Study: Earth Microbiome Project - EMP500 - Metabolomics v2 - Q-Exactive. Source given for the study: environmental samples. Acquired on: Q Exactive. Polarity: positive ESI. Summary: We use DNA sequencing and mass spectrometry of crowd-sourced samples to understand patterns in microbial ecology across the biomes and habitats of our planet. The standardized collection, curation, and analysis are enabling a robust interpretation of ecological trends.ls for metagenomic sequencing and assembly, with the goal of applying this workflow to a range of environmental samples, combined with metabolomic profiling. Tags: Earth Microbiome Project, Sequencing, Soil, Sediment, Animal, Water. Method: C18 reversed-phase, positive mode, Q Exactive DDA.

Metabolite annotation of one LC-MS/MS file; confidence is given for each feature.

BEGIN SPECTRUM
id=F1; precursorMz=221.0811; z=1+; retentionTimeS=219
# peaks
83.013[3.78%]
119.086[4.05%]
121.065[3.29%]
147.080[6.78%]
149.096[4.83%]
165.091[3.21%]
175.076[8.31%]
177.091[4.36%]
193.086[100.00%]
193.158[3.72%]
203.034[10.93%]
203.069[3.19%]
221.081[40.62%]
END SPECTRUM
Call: Composition C12H13O4+; not identified further. (p = 0.99).
Annotated peaks: 119.086 C9H11+; 147.080 C10H11O+; 149.096 C10H13O+; 175.076 C11H11O2+; 177.091 C11H13O2+; 193.086 C11H13O3+; 221.081 C12H13O4+ (precursor)

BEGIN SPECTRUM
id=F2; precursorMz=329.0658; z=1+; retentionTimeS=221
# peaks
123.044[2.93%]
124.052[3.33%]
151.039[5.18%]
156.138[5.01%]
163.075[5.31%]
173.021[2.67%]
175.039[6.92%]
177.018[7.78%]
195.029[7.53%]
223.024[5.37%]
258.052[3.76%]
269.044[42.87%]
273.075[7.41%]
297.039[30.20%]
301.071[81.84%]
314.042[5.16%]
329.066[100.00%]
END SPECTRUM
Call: Composition C17H13O7+; not identified further. (p = 0.99).
Annotated peaks: 151.039 C8H7O3+; 175.039 C10H7O3+; 177.018 C9H5O4+; 195.029 C9H7O5+; 223.024 C10H7O6+; 269.044 C15H9O5+; 273.075 C15H13O5+; 297.039 C16H9O6+; 301.071 C16H13O6+; 329.066 C17H13O7+ (precursor)

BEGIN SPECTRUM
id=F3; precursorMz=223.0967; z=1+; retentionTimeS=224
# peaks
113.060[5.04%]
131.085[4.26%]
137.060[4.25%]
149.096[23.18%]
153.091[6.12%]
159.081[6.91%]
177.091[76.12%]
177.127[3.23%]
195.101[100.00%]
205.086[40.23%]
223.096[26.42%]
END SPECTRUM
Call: Ion C12H15O4+, likely [M+H]+ of C12H14O4; structure open. (p = 0.86).
Annotated peaks: 113.060 C6H9O2+; 131.085 C10H11+; 137.060 C8H9O2+; 149.096 C10H13O+; 153.091 C9H13O2+; 159.081 C11H11O+; 177.091 C11H13O2+; 195.101 C11H15O3+; 205.086 C12H13O3+; 223.096 C12H15O4+ (precursor)

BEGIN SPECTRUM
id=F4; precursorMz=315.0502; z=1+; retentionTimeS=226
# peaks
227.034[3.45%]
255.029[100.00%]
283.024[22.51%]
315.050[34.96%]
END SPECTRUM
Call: Composition C16H11O7+; not identified further. (p = 0.99)

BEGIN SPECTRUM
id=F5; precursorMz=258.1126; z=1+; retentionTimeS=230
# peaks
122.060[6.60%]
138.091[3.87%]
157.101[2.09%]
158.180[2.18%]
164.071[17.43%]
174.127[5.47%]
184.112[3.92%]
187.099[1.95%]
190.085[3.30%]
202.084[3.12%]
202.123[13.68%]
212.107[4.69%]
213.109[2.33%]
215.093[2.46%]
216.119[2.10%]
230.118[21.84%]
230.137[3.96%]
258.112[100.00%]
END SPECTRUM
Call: Ion C15H16NO3+, likely [M+H]+ of C15H15NO3; structure open. (p = 0.77).
Annotated peaks: 122.060 C7H8NO+; 138.091 C8H12NO+; 157.101 C12H13+; 164.071 C9H10NO2+; 174.127 C12H16N+; 184.112 C13H14N+; 202.123 C13H16NO+; 212.107 C14H14NO+; 215.093 C13H13NO2+•; 230.118 C14H16NO2+; 258.112 C15H16NO3+ (precursor)

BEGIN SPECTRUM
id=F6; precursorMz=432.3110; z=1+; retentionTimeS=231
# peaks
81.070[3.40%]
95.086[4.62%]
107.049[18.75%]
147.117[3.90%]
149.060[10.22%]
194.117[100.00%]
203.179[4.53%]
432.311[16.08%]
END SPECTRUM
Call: Composition C26H42NO4+; not identified further. Class: Prenol lipids. (p = 0.98).
Annotated peaks: 95.086 C7H11+; 107.049 C7H7O+; 149.060 C9H9O2+; 194.117 C11H16NO2+; 203.179 C15H23+; 432.311 C26H42NO4+ (precursor)

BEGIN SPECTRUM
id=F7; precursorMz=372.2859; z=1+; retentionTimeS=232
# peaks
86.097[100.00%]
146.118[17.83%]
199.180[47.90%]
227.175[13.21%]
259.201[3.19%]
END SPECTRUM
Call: Ion C19H38N3O4+, likely [M+H]+ of C19H37N3O4; structure open. (p = 0.99).
Annotated peaks: 86.097 C5H12N+; 146.118 C7H16NO2+; 199.180 C11H23N2O+; 227.175 C12H23N2O2+

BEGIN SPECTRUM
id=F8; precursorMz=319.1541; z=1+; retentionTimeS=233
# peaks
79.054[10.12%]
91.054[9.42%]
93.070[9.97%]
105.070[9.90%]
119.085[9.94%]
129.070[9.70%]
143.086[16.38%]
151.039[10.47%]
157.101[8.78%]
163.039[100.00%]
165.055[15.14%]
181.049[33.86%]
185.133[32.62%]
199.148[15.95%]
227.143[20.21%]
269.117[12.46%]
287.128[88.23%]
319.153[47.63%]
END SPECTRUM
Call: Composition C18H23O5+; not identified further. (p = 0.98).
Annotated peaks: 79.054 C6H7+; 91.054 C7H7+; 93.070 C7H9+; 105.070 C8H9+; 119.085 C9H11+; 129.070 C10H9+; 143.086 C11H11+; 151.039 C8H7O3+; 157.101 C12H13+; 163.039 C9H7O3+; 165.055 C9H9O3+; 181.049 C9H9O4+; 185.133 C14H17+; 199.148 C15H19+; 227.143 C16H19O+; 269.117 C17H17O3+; 287.128 C17H19O4+; 319.153 C18H23O5+ (precursor)
